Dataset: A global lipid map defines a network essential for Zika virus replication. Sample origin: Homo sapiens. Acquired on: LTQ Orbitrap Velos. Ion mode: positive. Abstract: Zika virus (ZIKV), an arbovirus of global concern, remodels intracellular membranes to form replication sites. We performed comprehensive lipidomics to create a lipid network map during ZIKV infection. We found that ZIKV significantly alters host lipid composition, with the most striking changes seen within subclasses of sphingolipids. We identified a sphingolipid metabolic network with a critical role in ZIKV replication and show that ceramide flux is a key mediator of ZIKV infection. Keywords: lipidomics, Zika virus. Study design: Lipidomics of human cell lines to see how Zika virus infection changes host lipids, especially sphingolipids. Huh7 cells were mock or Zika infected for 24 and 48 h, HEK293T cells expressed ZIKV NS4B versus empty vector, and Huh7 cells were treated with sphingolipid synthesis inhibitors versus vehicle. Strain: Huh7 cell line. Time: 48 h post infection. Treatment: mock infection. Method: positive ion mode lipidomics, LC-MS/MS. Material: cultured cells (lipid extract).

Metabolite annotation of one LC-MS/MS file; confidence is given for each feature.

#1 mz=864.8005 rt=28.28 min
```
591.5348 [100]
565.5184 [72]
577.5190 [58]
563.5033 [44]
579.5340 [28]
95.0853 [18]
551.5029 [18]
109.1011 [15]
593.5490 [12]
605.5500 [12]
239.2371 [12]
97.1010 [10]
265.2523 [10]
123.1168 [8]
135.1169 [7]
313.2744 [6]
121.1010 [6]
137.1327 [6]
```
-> Level 3: TG 51:1 | C54H102O6 | [M+NH4]+.
Peak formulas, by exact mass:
- 95.0853: C7H11+
- 97.1010: C7H13+
- 109.1011: C8H13+
- 121.1010: C9H13+
- 123.1168: C9H15+
- 135.1169: C10H15+
- 137.1327: C10H17+
- 239.2371: C16H31O+
- 265.2523: C18H33O+
- 313.2744: C19H37O3+
- 551.5029: C35H67O4+
- 563.5033: C36H67O4+
- 565.5184: C36H69O4+
- 577.5190: C37H69O4+
- 579.5340: C37H71O4+
- 591.5348: C38H71O4+
- 593.5490: C38H73O4+
- 605.5500: C39H73O4+

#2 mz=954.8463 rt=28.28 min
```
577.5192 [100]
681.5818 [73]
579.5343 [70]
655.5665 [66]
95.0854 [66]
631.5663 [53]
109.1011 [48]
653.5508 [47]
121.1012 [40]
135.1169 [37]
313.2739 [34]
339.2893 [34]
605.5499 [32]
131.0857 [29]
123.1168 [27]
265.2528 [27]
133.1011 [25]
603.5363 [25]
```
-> Composition C61H112NO6+; not identified further. Class: Glycerolipids.
Peak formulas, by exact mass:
- 95.0854: C7H11+
- 109.1011: C8H13+
- 121.1012: C9H13+
- 123.1168: C9H15+
- 131.0857: C10H11+
- 133.1011: C10H13+
- 135.1169: C10H15+
- 265.2528: C18H33O+
- 313.2739: C19H37O3+
- 339.2893: C21H39O3+
- 577.5192: C37H69O4+
- 579.5343: C37H71O4+
- 603.5363: C39H71O4+
- 605.5499: C39H73O4+
- 631.5663: C41H75O4+
- 653.5508: C43H73O4+
- 655.5665: C43H75O4+
- 681.5818: C45H77O4+

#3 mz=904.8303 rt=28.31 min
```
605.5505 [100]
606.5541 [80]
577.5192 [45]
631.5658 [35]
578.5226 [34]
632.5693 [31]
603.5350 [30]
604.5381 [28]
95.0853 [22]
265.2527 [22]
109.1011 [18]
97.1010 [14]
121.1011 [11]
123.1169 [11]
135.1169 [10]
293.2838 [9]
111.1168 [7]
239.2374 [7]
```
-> triacylglycerol; TG 54:2; C57H106O6; [M+NH4]+. Only the total of carbons and double bonds is known.
Peak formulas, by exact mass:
- 95.0853: C7H11+
- 97.1010: C7H13+
- 109.1011: C8H13+
- 111.1168: C8H15+
- 121.1011: C9H13+
- 123.1169: C9H15+
- 135.1169: C10H15+
- 239.2374: C16H31O+
- 265.2527: C18H33O+
- 293.2838: C20H37O+
- 577.5192: C37H69O4+
- 603.5350: C39H71O4+
- 605.5505: C39H73O4+
- 631.5658: C41H75O4+

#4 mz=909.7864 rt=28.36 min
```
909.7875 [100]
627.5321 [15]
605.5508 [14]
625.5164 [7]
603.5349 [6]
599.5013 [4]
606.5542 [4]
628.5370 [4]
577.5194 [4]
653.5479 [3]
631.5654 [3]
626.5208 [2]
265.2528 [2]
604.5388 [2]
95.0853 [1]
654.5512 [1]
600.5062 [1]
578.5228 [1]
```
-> C57H106NaO6+; most likely C57H106O6 as [M+Na]+. No structure assigned. Class: Glycerolipids.
Peak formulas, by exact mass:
- 95.0853: C7H11+
- 265.2528: C18H33O+
- 577.5194: C37H69O4+
- 605.5508: C39H73O4+
- 625.5164: C39H70NaO4+
- 653.5479: C41H74NaO4+
- 909.7875: C57H106NaO6+ precursor

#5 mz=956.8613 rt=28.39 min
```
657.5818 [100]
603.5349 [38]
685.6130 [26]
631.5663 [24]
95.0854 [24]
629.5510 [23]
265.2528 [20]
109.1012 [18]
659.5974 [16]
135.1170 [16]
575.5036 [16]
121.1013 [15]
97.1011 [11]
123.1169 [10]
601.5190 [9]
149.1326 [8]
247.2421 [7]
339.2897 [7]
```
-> Lipid: TG 58:4 (C61H110O6, [M+NH4]+).
Peak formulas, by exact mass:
- 95.0854: C7H11+
- 97.1011: C7H13+
- 109.1012: C8H13+
- 121.1013: C9H13+
- 123.1169: C9H15+
- 135.1170: C10H15+
- 149.1326: C11H17+
- 247.2421: C18H31+
- 265.2528: C18H33O+
- 339.2897: C21H39O3+
- 575.5036: C37H67O4+
- 601.5190: C39H69O4+
- 603.5349: C39H71O4+
- 629.5510: C41H73O4+
- 631.5663: C41H75O4+
- 657.5818: C43H77O4+
- 659.5974: C43H79O4+
- 685.6130: C45H81O4+

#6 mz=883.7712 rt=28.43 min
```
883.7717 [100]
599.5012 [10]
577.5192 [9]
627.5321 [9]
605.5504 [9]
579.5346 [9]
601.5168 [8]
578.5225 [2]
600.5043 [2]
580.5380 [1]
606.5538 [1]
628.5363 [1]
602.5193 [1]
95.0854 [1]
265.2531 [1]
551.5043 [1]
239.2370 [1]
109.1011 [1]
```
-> C55H104NaO6+; most likely C55H104O6 as [M+Na]+. No structure assigned. Class: Glycerolipids.
Peak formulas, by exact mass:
- 95.0854: C7H11+
- 109.1011: C8H13+
- 239.2370: C16H31O+
- 265.2531: C18H33O+
- 551.5043: C35H67O4+
- 599.5012: C37H68NaO4+
- 627.5321: C39H72NaO4+
- 883.7717: C55H104NaO6+ precursor

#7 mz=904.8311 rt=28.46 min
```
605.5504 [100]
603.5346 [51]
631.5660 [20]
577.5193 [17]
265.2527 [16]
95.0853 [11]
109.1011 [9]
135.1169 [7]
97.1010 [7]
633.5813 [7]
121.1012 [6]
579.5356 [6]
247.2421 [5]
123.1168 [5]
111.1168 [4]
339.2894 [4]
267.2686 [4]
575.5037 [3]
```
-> Level 3: TG 54:2 | C57H106O6 | [M+NH4]+.
Peak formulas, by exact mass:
- 95.0853: C7H11+
- 97.1010: C7H13+
- 109.1011: C8H13+
- 121.1012: C9H13+
- 123.1168: C9H15+
- 135.1169: C10H15+
- 247.2421: C18H31+
- 265.2527: C18H33O+
- 577.5193: C37H69O4+
- 579.5356: C37H71O4+
- 603.5346: C39H71O4+
- 605.5504: C39H73O4+
- 631.5660: C41H75O4+
- 633.5813: C41H77O4+

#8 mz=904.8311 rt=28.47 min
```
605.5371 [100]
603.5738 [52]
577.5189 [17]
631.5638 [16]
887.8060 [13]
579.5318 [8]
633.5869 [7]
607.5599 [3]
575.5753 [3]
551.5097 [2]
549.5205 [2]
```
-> Composition C57H110NO6+; not identified further. Class: Glycerolipids.
Peak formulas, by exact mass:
- 577.5189: C37H69O4+
- 603.5738: C40H75O3+
- 605.5371: C38H71NO4+•
- 631.5638: C41H75O4+
- 887.8060: C57H107O6+ (loss of NH3)

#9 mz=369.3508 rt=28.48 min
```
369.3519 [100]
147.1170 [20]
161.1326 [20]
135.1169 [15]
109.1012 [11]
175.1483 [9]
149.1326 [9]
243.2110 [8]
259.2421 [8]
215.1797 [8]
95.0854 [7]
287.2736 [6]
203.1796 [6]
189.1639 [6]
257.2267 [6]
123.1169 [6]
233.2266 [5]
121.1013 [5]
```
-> Composition C27H45+; not identified further. Class: Steroids and steroid derivatives.
Peak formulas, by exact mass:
- 95.0854: C7H11+
- 109.1012: C8H13+
- 121.1013: C9H13+
- 123.1169: C9H15+
- 135.1169: C10H15+
- 147.1170: C11H15+
- 149.1326: C11H17+
- 161.1326: C12H17+
- 175.1483: C13H19+
- 189.1639: C14H21+
- 203.1796: C15H23+
- 215.1797: C16H23+
- 233.2266: C17H29+
- 243.2110: C18H27+
- 257.2267: C19H29+
- 259.2421: C19H31+
- 287.2736: C21H35+ (loss of C6H10)
- 369.3519: C27H45+ precursor

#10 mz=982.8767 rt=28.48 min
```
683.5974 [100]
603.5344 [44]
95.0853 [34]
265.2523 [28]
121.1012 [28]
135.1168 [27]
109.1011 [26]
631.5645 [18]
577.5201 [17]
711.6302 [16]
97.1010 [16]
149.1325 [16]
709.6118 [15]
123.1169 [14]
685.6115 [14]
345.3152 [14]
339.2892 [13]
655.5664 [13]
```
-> [M+NH4]+ of TG 60:5, C63H112O6 (rule-based lipid annotation).
Peak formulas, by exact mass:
- 95.0853: C7H11+
- 97.1010: C7H13+
- 109.1011: C8H13+
- 121.1012: C9H13+
- 123.1169: C9H15+
- 135.1168: C10H15+
- 149.1325: C11H17+
- 265.2523: C18H33O+
- 339.2892: C21H39O3+
- 345.3152: C24H41O+
- 577.5201: C37H69O4+
- 603.5344: C39H71O4+
- 631.5645: C41H75O4+
- 655.5664: C43H75O4+
- 683.5974: C45H79O4+
- 685.6115: C45H81O4+
- 709.6118: C47H81O4+
- 711.6302: C47H83O4+

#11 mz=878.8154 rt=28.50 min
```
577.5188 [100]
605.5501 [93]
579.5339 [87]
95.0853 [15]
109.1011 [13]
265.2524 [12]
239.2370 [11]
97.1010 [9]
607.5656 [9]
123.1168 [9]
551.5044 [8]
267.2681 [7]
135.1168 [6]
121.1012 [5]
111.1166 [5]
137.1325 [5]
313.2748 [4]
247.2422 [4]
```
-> triacylglycerol; TG 52:1; C55H104O6; [M+NH4]+. Sum composition; the individual chains are not resolved.
Peak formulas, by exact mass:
- 95.0853: C7H11+
- 97.1010: C7H13+
- 109.1011: C8H13+
- 111.1166: C8H15+
- 121.1012: C9H13+
- 123.1168: C9H15+
- 135.1168: C10H15+
- 137.1325: C10H17+
- 239.2370: C16H31O+
- 265.2524: C18H33O+
- 267.2681: C18H35O+
- 551.5044: C35H67O4+
- 577.5188: C37H69O4+
- 579.5339: C37H71O4+
- 605.5501: C39H73O4+
- 607.5656: C39H75O4+

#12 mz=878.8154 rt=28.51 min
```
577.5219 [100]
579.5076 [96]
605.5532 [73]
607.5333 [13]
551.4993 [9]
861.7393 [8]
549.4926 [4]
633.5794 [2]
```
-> triacylglycerol; TG 52:1; C55H104O6; [M+NH4]+. Only the total of carbons and double bonds is known.

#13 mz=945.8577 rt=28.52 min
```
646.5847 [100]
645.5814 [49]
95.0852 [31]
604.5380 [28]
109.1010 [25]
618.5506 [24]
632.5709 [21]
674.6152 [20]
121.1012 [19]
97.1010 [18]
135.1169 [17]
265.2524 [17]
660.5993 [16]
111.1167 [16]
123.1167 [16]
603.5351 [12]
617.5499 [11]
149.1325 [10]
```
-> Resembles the [M+NH4]+ spectrum of TG 55:3 (m/z 916.8328); the precursor differs by +CH3N. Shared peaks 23, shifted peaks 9. Ion C59H113N2O6+, neutral C59H109NO6. Treat the relationship as a lead only.
Peak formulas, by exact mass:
- 95.0852: C7H11+
- 97.1010: C7H13+
- 109.1010: C8H13+
- 111.1167: C8H15+
- 121.1012: C9H13+
- 123.1167: C9H15+
- 135.1169: C10H15+
- 149.1325: C11H17+
- 265.2524: C18H33O+
- 603.5351: C39H71O4+
- 617.5499: C40H73O4+
- 645.5814: C42H77O4+

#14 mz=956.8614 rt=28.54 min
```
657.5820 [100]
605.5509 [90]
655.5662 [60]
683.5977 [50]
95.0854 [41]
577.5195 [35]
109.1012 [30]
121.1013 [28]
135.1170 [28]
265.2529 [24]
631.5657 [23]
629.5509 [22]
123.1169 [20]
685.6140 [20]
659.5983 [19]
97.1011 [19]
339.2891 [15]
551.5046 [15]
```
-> Lipid: TG 58:4 (C61H110O6, [M+NH4]+).
Peak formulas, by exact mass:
- 95.0854: C7H11+
- 97.1011: C7H13+
- 109.1012: C8H13+
- 121.1013: C9H13+
- 123.1169: C9H15+
- 135.1170: C10H15+
- 265.2529: C18H33O+
- 339.2891: C21H39O3+
- 551.5046: C35H67O4+
- 577.5195: C37H69O4+
- 605.5509: C39H73O4+
- 629.5509: C41H73O4+
- 631.5657: C41H75O4+
- 655.5662: C43H75O4+
- 657.5820: C43H77O4+
- 659.5983: C43H79O4+
- 683.5977: C45H79O4+
- 685.6140: C45H81O4+

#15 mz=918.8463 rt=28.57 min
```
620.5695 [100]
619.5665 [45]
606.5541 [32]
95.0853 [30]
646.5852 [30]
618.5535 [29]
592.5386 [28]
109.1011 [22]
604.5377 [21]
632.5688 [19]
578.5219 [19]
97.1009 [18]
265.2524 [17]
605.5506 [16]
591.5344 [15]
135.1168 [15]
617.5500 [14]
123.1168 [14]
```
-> [M+NH4]+ of TG 55:2, C58H108O6 (rule-based lipid annotation). Sum composition; the individual chains are not resolved.
Peak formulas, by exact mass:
- 95.0853: C7H11+
- 97.1009: C7H13+
- 109.1011: C8H13+
- 123.1168: C9H15+
- 135.1168: C10H15+
- 265.2524: C18H33O+
- 591.5344: C38H71O4+
- 605.5506: C39H73O4+
- 617.5500: C40H73O4+
- 619.5665: C40H75O4+

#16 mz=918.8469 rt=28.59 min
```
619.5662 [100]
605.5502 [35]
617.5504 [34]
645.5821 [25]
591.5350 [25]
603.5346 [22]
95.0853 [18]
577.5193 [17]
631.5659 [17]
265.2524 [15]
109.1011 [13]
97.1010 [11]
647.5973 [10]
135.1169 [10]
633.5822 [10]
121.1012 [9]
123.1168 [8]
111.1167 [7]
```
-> Lipid: TG 55:2 (C58H108O6, [M+NH4]+). Sum composition; the individual chains are not resolved.
Peak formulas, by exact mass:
- 95.0853: C7H11+
- 97.1010: C7H13+
- 109.1011: C8H13+
- 111.1167: C8H15+
- 121.1012: C9H13+
- 123.1168: C9H15+
- 135.1169: C10H15+
- 265.2524: C18H33O+
- 577.5193: C37H69O4+
- 591.5350: C38H71O4+
- 603.5346: C39H71O4+
- 605.5502: C39H73O4+
- 617.5504: C40H73O4+
- 619.5662: C40H75O4+
- 631.5659: C41H75O4+
- 633.5822: C41H77O4+
- 645.5821: C42H77O4+
- 647.5973: C42H79O4+

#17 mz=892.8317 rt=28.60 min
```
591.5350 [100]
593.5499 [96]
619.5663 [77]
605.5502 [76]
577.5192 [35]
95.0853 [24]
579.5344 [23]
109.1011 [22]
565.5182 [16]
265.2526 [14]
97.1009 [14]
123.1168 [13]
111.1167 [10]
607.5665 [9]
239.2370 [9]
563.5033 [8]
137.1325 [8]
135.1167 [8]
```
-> [M+NH4]+ of TG 53:1, C56H106O6 (rule-based lipid annotation). Only the total of carbons and double bonds is known.
Peak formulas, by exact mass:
- 95.0853: C7H11+
- 97.1009: C7H13+
- 109.1011: C8H13+
- 111.1167: C8H15+
- 123.1168: C9H15+
- 135.1167: C10H15+
- 137.1325: C10H17+
- 239.2370: C16H31O+
- 265.2526: C18H33O+
- 563.5033: C36H67O4+
- 565.5182: C36H69O4+
- 577.5192: C37H69O4+
- 579.5344: C37H71O4+
- 591.5350: C38H71O4+
- 593.5499: C38H73O4+
- 605.5502: C39H73O4+
- 607.5665: C39H75O4+
- 619.5663: C40H75O4+

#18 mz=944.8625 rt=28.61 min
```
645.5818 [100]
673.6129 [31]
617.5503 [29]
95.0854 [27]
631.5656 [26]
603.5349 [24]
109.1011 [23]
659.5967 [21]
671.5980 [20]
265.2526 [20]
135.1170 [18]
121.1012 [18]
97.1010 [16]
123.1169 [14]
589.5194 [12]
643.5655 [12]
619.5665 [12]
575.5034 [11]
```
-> Level 3: TG 57:3 | C60H110O6 | [M+NH4]+. Sum composition; the individual chains are not resolved.
Peak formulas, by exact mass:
- 95.0854: C7H11+
- 97.1010: C7H13+
- 109.1011: C8H13+
- 121.1012: C9H13+
- 123.1169: C9H15+
- 135.1170: C10H15+
- 265.2526: C18H33O+
- 575.5034: C37H67O4+
- 589.5194: C38H69O4+
- 603.5349: C39H71O4+
- 617.5503: C40H73O4+
- 619.5665: C40H75O4+
- 631.5656: C41H75O4+
- 643.5655: C42H75O4+
- 645.5818: C42H77O4+
- 659.5967: C43H79O4+
- 671.5980: C44H79O4+
- 673.6129: C44H81O4+

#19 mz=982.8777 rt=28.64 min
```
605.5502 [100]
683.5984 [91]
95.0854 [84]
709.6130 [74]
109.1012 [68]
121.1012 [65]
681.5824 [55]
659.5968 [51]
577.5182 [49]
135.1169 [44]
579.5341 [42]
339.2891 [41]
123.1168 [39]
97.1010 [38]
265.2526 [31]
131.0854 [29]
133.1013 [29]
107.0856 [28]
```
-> triacylglycerol; TG 60:5; C63H112O6; [M+NH4]+.
Peak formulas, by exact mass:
- 95.0854: C7H11+
- 97.1010: C7H13+
- 107.0856: C8H11+
- 109.1012: C8H13+
- 121.1012: C9H13+
- 123.1168: C9H15+
- 131.0854: C10H11+
- 133.1013: C10H13+
- 135.1169: C10H15+
- 265.2526: C18H33O+
- 339.2891: C21H39O3+
- 577.5182: C37H69O4+
- 579.5341: C37H71O4+
- 605.5502: C39H73O4+
- 659.5968: C43H79O4+
- 681.5824: C45H77O4+
- 683.5984: C45H79O4+
- 709.6130: C47H81O4+

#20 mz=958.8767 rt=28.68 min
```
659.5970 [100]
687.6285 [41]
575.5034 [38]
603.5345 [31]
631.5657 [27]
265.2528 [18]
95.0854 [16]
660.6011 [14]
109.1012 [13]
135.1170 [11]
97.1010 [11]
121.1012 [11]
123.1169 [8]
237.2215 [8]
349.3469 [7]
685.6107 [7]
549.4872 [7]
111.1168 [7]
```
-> triacylglycerol; TG 58:3; C61H112O6; [M+NH4]+.
Peak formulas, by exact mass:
- 95.0854: C7H11+
- 97.1010: C7H13+
- 109.1012: C8H13+
- 111.1168: C8H15+
- 121.1012: C9H13+
- 123.1169: C9H15+
- 135.1170: C10H15+
- 237.2215: C16H29O+
- 265.2528: C18H33O+
- 349.3469: C24H45O+
- 549.4872: C35H65O4+
- 575.5034: C37H67O4+
- 603.5345: C39H71O4+
- 631.5657: C41H75O4+
- 659.5970: C43H79O4+
- 685.6107: C45H81O4+
- 687.6285: C45H83O4+

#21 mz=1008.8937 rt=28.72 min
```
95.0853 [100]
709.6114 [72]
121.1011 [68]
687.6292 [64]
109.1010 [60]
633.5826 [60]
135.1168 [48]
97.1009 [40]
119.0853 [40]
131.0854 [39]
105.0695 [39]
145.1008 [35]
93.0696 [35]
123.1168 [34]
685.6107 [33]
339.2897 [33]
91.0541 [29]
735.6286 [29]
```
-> Composition C65H118NO6+; not identified further. Class: Glycerolipids.
Peak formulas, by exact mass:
- 91.0541: C7H7+
- 93.0696: C7H9+
- 95.0853: C7H11+
- 97.1009: C7H13+
- 105.0695: C8H9+
- 109.1010: C8H13+
- 119.0853: C9H11+
- 121.1011: C9H13+
- 123.1168: C9H15+
- 131.0854: C10H11+
- 135.1168: C10H15+
- 145.1008: C11H13+
- 339.2897: C21H39O3+
- 633.5826: C41H77O4+
- 685.6107: C45H81O4+
- 687.6292: C45H83O4+
- 709.6114: C47H81O4+
- 735.6286: C49H83O4+

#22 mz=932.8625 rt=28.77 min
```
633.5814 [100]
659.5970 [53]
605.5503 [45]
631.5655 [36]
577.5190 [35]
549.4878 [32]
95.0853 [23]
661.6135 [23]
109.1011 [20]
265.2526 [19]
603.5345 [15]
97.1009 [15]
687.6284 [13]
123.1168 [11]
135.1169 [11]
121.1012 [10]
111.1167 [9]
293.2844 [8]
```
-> triacylglycerol; TG 56:2; C59H110O6; [M+NH4]+. Only the total of carbons and double bonds is known.
Peak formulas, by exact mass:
- 95.0853: C7H11+
- 97.1009: C7H13+
- 109.1011: C8H13+
- 111.1167: C8H15+
- 121.1012: C9H13+
- 123.1168: C9H15+
- 135.1169: C10H15+
- 265.2526: C18H33O+
- 293.2844: C20H37O+
- 549.4878: C35H65O4+
- 577.5190: C37H69O4+
- 603.5345: C39H71O4+
- 605.5503: C39H73O4+
- 631.5655: C41H75O4+
- 633.5814: C41H77O4+
- 659.5970: C43H79O4+
- 661.6135: C43H81O4+
- 687.6284: C45H83O4+

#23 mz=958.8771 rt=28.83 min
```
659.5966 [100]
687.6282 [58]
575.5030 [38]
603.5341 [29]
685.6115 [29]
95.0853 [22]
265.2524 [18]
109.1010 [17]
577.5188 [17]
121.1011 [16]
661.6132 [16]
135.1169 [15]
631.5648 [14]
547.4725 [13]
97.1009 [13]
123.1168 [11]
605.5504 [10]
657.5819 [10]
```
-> [M+NH4]+ of TG 58:3, C61H112O6 (rule-based lipid annotation).
Peak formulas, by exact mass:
- 95.0853: C7H11+
- 97.1009: C7H13+
- 109.1010: C8H13+
- 121.1011: C9H13+
- 123.1168: C9H15+
- 135.1169: C10H15+
- 265.2524: C18H33O+
- 547.4725: C35H63O4+
- 575.5030: C37H67O4+
- 577.5188: C37H69O4+
- 603.5341: C39H71O4+
- 605.5504: C39H73O4+
- 631.5648: C41H75O4+
- 657.5819: C43H77O4+
- 659.5966: C43H79O4+
- 661.6132: C43H81O4+
- 685.6115: C45H81O4+
- 687.6282: C45H83O4+

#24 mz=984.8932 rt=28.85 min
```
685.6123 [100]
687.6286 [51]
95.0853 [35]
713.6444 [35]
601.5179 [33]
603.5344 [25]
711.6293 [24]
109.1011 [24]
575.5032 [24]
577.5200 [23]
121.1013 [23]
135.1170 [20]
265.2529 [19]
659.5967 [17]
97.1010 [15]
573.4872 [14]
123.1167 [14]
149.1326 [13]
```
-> Lipid: TG 60:4 (C63H114O6, [M+NH4]+). Sum composition; the individual chains are not resolved.
Peak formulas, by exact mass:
- 95.0853: C7H11+
- 97.1010: C7H13+
- 109.1011: C8H13+
- 121.1013: C9H13+
- 123.1167: C9H15+
- 135.1170: C10H15+
- 149.1326: C11H17+
- 265.2529: C18H33O+
- 573.4872: C37H65O4+
- 575.5032: C37H67O4+
- 577.5200: C37H69O4+
- 601.5179: C39H69O4+
- 603.5344: C39H71O4+
- 659.5967: C43H79O4+
- 685.6123: C45H81O4+
- 687.6286: C45H83O4+
- 711.6293: C47H83O4+
- 713.6444: C47H85O4+

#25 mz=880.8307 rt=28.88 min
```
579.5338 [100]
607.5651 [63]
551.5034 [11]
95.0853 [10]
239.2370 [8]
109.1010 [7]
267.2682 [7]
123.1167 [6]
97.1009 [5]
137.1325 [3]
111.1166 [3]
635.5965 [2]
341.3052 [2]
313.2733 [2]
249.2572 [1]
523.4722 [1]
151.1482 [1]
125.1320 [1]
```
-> [M+NH4]+ of TG 52:0, C55H106O6 (rule-based lipid annotation). Sum composition; the individual chains are not resolved.
Peak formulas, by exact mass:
- 95.0853: C7H11+
- 97.1009: C7H13+
- 109.1010: C8H13+
- 123.1167: C9H15+
- 239.2370: C16H31O+
- 267.2682: C18H35O+
- 551.5034: C35H67O4+
- 579.5338: C37H71O4+
- 607.5651: C39H75O4+

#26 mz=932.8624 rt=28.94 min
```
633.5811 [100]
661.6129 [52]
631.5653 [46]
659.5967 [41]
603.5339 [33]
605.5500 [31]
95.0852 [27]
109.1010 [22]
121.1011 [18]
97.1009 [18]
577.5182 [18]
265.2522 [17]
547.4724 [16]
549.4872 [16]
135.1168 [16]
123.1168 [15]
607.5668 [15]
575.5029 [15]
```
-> Lipid: TG 56:2 (C59H110O6, [M+NH4]+).
Peak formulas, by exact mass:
- 95.0852: C7H11+
- 97.1009: C7H13+
- 109.1010: C8H13+
- 121.1011: C9H13+
- 123.1168: C9H15+
- 135.1168: C10H15+
- 265.2522: C18H33O+
- 547.4724: C35H63O4+
- 549.4872: C35H65O4+
- 575.5029: C37H67O4+
- 577.5182: C37H69O4+
- 603.5339: C39H71O4+
- 605.5500: C39H73O4+
- 607.5668: C39H75O4+
- 631.5653: C41H75O4+
- 633.5811: C41H77O4+
- 659.5967: C43H79O4+
- 661.6129: C43H81O4+

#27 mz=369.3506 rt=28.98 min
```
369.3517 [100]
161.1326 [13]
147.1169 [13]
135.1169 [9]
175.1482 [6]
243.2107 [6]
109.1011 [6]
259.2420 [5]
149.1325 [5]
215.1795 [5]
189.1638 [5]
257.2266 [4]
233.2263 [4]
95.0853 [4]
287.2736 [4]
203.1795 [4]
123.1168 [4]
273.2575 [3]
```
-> Composition C27H45+; not identified further. Class: Steroids and steroid derivatives.
Peak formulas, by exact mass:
- 95.0853: C7H11+
- 109.1011: C8H13+
- 123.1168: C9H15+
- 135.1169: C10H15+
- 147.1169: C11H15+
- 149.1325: C11H17+
- 161.1326: C12H17+
- 175.1482: C13H19+
- 189.1638: C14H21+
- 203.1795: C15H23+
- 215.1795: C16H23+
- 233.2263: C17H29+
- 243.2107: C18H27+
- 257.2266: C19H29+
- 259.2420: C19H31+
- 273.2575: C20H33+ (loss of C7H12)
- 287.2736: C21H35+ (loss of C6H10)
- 369.3517: C27H45+ precursor

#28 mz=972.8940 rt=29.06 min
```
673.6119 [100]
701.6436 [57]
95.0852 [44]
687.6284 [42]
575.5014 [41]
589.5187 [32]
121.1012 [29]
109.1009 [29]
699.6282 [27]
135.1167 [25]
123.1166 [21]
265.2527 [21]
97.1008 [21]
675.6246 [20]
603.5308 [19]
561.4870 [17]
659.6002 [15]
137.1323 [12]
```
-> triacylglycerol; TG 59:3; C62H114O6; [M+NH4]+.
Peak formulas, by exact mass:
- 95.0852: C7H11+
- 97.1008: C7H13+
- 109.1009: C8H13+
- 121.1012: C9H13+
- 123.1166: C9H15+
- 135.1167: C10H15+
- 137.1323: C10H17+
- 265.2527: C18H33O+
- 561.4870: C36H65O4+
- 575.5014: C37H67O4+
- 589.5187: C38H69O4+
- 659.6002: C43H79O4+
- 673.6119: C44H81O4+
- 687.6284: C45H83O4+
- 699.6282: C46H83O4+
- 701.6436: C46H85O4+

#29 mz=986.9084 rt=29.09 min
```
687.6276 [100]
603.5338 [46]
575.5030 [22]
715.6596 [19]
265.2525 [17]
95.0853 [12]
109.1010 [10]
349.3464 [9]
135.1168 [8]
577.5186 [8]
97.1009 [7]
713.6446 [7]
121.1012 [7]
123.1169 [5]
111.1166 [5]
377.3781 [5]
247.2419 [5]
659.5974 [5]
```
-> Lipid: TG 60:3 (C63H116O6, [M+NH4]+).
Peak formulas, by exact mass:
- 95.0853: C7H11+
- 97.1009: C7H13+
- 109.1010: C8H13+
- 111.1166: C8H15+
- 121.1012: C9H13+
- 123.1169: C9H15+
- 135.1168: C10H15+
- 247.2419: C18H31+
- 265.2525: C18H33O+
- 349.3464: C24H45O+
- 377.3781: C26H49O+
- 575.5030: C37H67O4+
- 577.5186: C37H69O4+
- 603.5338: C39H71O4+
- 659.5974: C43H79O4+
- 687.6276: C45H83O4+
- 713.6446: C47H85O4+
- 715.6596: C47H87O4+
